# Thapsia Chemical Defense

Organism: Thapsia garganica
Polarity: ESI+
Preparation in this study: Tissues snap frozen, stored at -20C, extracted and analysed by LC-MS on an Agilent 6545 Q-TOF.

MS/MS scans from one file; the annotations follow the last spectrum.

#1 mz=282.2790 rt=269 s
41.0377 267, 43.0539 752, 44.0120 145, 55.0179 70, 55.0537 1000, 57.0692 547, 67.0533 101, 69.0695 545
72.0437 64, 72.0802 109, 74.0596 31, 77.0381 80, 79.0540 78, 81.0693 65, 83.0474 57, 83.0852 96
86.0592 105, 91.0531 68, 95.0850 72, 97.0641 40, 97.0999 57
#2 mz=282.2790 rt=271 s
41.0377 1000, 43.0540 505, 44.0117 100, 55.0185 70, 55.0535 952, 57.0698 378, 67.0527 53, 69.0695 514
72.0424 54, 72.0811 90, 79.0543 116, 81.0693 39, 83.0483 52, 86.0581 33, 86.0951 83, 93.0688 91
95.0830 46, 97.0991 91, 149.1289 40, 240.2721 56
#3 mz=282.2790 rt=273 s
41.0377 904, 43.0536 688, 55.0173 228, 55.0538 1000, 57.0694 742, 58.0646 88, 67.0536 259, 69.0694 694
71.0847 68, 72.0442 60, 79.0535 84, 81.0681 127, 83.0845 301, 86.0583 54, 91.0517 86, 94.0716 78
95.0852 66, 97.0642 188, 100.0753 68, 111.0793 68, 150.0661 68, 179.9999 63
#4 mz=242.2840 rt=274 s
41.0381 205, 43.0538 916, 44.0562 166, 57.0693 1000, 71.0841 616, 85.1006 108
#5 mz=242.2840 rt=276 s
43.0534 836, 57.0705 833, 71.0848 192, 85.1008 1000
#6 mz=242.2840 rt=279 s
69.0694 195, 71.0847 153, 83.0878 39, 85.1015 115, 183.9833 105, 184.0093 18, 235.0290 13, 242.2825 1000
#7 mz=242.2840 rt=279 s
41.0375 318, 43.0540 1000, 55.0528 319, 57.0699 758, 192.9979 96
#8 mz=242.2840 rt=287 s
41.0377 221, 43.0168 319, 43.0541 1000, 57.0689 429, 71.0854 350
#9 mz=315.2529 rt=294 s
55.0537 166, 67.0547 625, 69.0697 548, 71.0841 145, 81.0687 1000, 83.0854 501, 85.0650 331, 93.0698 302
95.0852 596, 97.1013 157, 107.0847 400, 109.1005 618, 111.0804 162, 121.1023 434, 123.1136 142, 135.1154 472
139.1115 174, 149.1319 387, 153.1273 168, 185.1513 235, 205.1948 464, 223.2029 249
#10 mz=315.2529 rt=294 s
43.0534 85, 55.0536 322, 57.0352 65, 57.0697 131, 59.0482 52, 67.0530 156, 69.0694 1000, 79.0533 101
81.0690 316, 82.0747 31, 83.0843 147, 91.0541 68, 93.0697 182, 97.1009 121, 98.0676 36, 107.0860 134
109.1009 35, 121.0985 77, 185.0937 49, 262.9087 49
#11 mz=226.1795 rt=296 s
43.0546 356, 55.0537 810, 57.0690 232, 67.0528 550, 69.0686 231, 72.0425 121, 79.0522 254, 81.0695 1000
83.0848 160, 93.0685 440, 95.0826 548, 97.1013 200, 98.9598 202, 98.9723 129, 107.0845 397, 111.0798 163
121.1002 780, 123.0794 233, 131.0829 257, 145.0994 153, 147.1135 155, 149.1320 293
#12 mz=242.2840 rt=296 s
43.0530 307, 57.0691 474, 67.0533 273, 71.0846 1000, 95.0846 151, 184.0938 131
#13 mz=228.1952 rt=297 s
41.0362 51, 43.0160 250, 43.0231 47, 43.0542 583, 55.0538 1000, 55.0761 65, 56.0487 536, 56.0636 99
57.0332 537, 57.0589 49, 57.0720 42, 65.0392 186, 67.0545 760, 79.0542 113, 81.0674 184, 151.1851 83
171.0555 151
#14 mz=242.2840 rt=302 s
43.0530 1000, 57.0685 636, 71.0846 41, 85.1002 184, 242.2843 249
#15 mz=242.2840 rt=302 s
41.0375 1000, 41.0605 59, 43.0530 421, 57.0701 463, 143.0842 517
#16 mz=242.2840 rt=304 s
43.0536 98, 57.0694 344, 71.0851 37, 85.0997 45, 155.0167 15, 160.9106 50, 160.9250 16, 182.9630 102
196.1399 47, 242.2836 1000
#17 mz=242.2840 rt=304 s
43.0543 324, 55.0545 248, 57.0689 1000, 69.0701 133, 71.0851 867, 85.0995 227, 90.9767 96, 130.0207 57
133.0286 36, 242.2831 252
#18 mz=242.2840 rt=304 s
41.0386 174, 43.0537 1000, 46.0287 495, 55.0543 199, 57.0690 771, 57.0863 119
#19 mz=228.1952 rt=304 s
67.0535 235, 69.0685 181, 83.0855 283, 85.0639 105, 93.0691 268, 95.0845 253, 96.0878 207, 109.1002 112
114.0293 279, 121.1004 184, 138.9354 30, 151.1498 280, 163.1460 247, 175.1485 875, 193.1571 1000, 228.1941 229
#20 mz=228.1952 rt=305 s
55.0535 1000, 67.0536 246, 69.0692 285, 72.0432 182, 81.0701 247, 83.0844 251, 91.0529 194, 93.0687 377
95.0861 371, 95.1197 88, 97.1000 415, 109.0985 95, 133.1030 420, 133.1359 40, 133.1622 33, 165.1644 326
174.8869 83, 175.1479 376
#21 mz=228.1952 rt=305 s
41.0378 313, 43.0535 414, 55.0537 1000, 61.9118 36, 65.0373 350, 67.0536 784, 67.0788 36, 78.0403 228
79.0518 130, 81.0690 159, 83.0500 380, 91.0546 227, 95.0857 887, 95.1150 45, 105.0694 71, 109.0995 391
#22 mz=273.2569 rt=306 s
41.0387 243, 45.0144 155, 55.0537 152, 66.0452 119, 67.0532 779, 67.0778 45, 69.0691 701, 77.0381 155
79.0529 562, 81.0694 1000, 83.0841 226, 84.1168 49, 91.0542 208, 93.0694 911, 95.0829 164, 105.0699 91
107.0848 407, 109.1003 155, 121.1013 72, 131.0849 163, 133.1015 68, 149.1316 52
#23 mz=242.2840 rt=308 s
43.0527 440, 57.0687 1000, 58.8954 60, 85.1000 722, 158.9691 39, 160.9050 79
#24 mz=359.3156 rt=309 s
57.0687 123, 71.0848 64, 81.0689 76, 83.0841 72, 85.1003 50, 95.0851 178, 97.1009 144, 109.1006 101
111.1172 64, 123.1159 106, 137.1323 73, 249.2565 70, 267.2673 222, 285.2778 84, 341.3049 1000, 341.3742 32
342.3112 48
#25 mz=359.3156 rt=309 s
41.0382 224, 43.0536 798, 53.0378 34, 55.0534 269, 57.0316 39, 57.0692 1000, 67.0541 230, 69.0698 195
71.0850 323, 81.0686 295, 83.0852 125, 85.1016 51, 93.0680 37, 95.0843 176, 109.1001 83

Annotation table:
1 (282.2790): Ion C18H36NO+, likely [M+H]+ of C18H35NO; structure open.
Peak assignments: 97.0999 C7H13+; 97.0641 C6H9O+; 95.0850 C7H11+; 91.0531 C7H7+; 86.0592 C4H8NO+; 83.0852 C6H11+; 81.0693 C6H9+; 79.0540 C6H7+; 77.0381 C6H5+; 72.0802 C4H10N+; 72.0437 C3H6NO+; 69.0695 C5H9+; 67.0533 C5H7+; 57.0692 C4H9+; 55.0537 C4H7+; 55.0179 C3H3O+; 44.0120 CH2NO+; 43.0539 C3H7+; 41.0377 C3H5+
2 (282.2790): Ion formula C18H36NO+; adduct and structure open.
Peak assignments: 93.0688 C7H9+; 86.0951 C5H12N+; 83.0483 C5H7O+; 79.0543 C6H7+; 72.0811 C4H10N+; 69.0695 C5H9+; 57.0698 C4H9+; 55.0535 C4H7+; 55.0185 C3H3O+; 43.0540 C3H7+; 41.0377 C3H5+
3 (282.2790): Ion formula C18H36NO+; adduct and structure open.
Peak assignments: 111.0793 C7H11O+; 100.0753 C5H10NO+; 97.0642 C6H9O+; 95.0852 C7H11+; 83.0845 C6H11+; 79.0535 C6H7+; 72.0442 C3H6NO+; 71.0847 C5H11+; 69.0694 C5H9+; 67.0536 C5H7+; 58.0646 C3H8N+; 57.0694 C4H9+; 55.0538 C4H7+; 55.0173 C3H3O+; 43.0536 C3H7+; 41.0377 C3H5+
4 (242.2840): Ion formula C16H36N+; adduct and structure open. Likely class: Organonitrogen compounds.
Peak assignments: 85.1006 C6H13+; 57.0693 C4H9+; 43.0538 C3H7+; 41.0381 C3H5+
5 (242.2840): Ion formula C16H36N+; adduct and structure open.
Peak assignments: 85.1008 C6H13+; 71.0848 C5H11+; 57.0705 C4H9+; 43.0534 C3H7+
6 (242.2840): Ion formula C16H36N+; adduct and structure open.
Peak assignments: 242.2825 precursor; 85.1015 C6H13+; 71.0847 C5H11+; 69.0694 C5H9+
7 (242.2840): Ion formula C16H36N+; adduct and structure open.
Peak assignments: 57.0699 C4H9+; 43.0540 C3H7+; 41.0375 C3H5+
8 (242.2840): Ion formula C16H36N+; adduct and structure open. Likely class: Organonitrogen compounds.
Peak assignments: 71.0854 C5H11+; 57.0689 C4H9+; 43.0541 C3H7+; 41.0377 C3H5+
9 (315.2529): Ion C18H35O4+, likely [M+H]+ of C18H34O4; structure open.
Peak assignments: 205.1948 C15H25+; 153.1273 C10H17O+; 149.1319 C11H17+; 139.1115 C9H15O+; 135.1154 C10H15+; 111.0804 C7H11O+; 109.1005 C8H13+; 107.0847 C8H11+; 97.1013 C7H13+; 95.0852 C7H11+; 93.0698 C7H9+; 85.0650 C5H9O+; 83.0854 C6H11+; 81.0687 C6H9+; 69.0697 C5H9+; 67.0547 C5H7+; 55.0537 C4H7+
10 (315.2529): [M+H]+ of C18H34O4. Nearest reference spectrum Dibutyl sebacate, CCCCOC(=O)CCCCCCCCC(=O)OCCCC; the fit is partial, so an isomer is as likely.
Peak assignments: 107.0860 C8H11+; 97.1009 C7H13+; 93.0697 C7H9+; 91.0541 C7H7+; 83.0843 C6H11+; 81.0690 C6H9+; 79.0533 C6H7+; 69.0694 C5H9+; 67.0530 C5H7+; 59.0482 C3H7O+; 57.0697 C4H9+; 55.0536 C4H7+
11 (226.1795): Ion formula C13H24NO2+; adduct and structure open.
Peak assignments: 149.1320 C11H17+ (C2H7NO2 lost); 123.0794 C8H11O+; 121.1002 C9H13+; 111.0798 C7H11O+; 107.0845 C8H11+; 97.1013 C7H13+; 93.0685 C7H9+; 83.0848 C6H11+; 81.0695 C6H9+; 69.0686 C5H9+; 57.0690 C4H9+; 55.0537 C4H7+; 43.0546 C3H7+
12 (242.2840): Ion formula C16H36N+; adduct and structure open.
Peak assignments: 71.0846 C5H11+; 57.0691 C4H9+; 43.0530 C3H7+
13 (228.1952): Ion formula C13H26NO2+; adduct and structure open.
Peak assignments: 79.0542 C6H7+; 67.0545 C5H7+; 65.0392 C5H5+; 57.0332 C3H5O+; 56.0487 C3H6N+; 55.0538 C4H7+; 43.0542 C3H7+
14 (242.2840): Ion formula C16H36N+; adduct and structure open.
Peak assignments: 242.2843 precursor; 85.1002 C6H13+; 71.0846 C5H11+; 43.0530 C3H7+
15 (242.2840): Ion formula C16H36N+; adduct and structure open. Likely class: Organonitrogen compounds.
Peak assignments: 57.0701 C4H9+; 43.0530 C3H7+; 41.0375 C3H5+
16 (242.2840): Ion formula C16H36N+; adduct and structure open.
Peak assignments: 242.2836 precursor; 71.0851 C5H11+; 57.0694 C4H9+; 43.0536 C3H7+
17 (242.2840): Ion formula C16H36N+; adduct and structure open. Likely class: Organonitrogen compounds.
Peak assignments: 242.2831 precursor; 71.0851 C5H11+; 69.0701 C5H9+; 57.0689 C4H9+; 55.0545 C4H7+; 43.0543 C3H7+
18 (242.2840): Ion formula C16H36N+; adduct and structure open.
Peak assignments: 57.0690 C4H9+; 55.0543 C4H7+; 43.0537 C3H7+; 41.0386 C3H5+
19 (228.1952): Ion formula C13H26NO2+; adduct and structure open.
Peak assignments: 228.1941 precursor; 193.1571 C13H21O+ (H2O + NH3 lost); 175.1485 C13H19+ (2 H2O + NH3 lost); 121.1004 C9H13+; 109.1002 C8H13+; 95.0845 C7H11+; 93.0691 C7H9+; 85.0639 C5H9O+; 83.0855 C6H11+; 67.0535 C5H7+
20 (228.1952): Ion formula C13H26NO2+; adduct and structure open.
Peak assignments: 175.1479 C13H19+ (2 H2O + NH3 lost); 165.1644 C12H21+ (CH5NO2 lost); 97.1000 C7H13+; 95.0861 C7H11+; 93.0687 C7H9+; 91.0529 C7H7+; 83.0844 C6H11+; 81.0701 C6H9+; 72.0432 C3H6NO+; 69.0692 C5H9+; 67.0536 C5H7+; 55.0535 C4H7+
21 (228.1952): Ion formula C13H26NO2+; adduct and structure open.
Peak assignments: 105.0694 C8H9+; 95.0857 C7H11+; 91.0546 C7H7+; 83.0500 C5H7O+; 81.0690 C6H9+; 67.0536 C5H7+; 65.0373 C5H5+; 55.0537 C4H7+; 43.0535 C3H7+; 41.0378 C3H5+
22 (273.2569): Ion formula C20H33+; adduct and structure open.
Peak assignments: 149.1316 C11H17+; 133.1015 C10H13+; 131.0849 C10H11+; 121.1013 C9H13+; 109.1003 C8H13+; 107.0848 C8H11+; 105.0699 C8H9+; 93.0694 C7H9+; 91.0542 C7H7+; 81.0694 C6H9+; 79.0529 C6H7+; 77.0381 C6H5+; 69.0691 C5H9+; 67.0532 C5H7+; 55.0537 C4H7+; 41.0387 C3H5+
23 (242.2840): Ion formula C16H36N+; adduct and structure open.
Peak assignments: 85.1000 C6H13+; 57.0687 C4H9+
24 (359.3156): Level 3: C21H42O4 | [M+H]+ | MG 18:0 or isomer. Branching and the place of the chain on the backbone are not determined.
Peak assignments: 341.3049 C21H41O3+ (H2O lost); 285.2778 C18H37O2+ (C3H6O2 lost); 267.2673 C18H35O+ (C3H8O3 lost); 249.2565 C18H33+; 137.1323 C10H17+; 123.1159 C9H15+; 111.1172 C8H15+; 109.1006 C8H13+; 97.1009 C7H13+; 95.0851 C7H11+; 85.1003 C6H13+; 81.0689 C6H9+; 71.0848 C5H11+; 57.0687 C4H9+
25 (359.3156): Ion C21H43O4+, likely [M+H]+ of C21H42O4; structure open.
Peak assignments: 109.1001 C8H13+; 95.0843 C7H11+; 85.1016 C6H13+; 83.0852 C6H11+; 81.0686 C6H9+; 71.0850 C5H11+; 69.0698 C5H9+; 67.0541 C5H7+; 57.0692 C4H9+; 55.0534 C4H7+; 43.0536 C3H7+; 41.0382 C3H5+
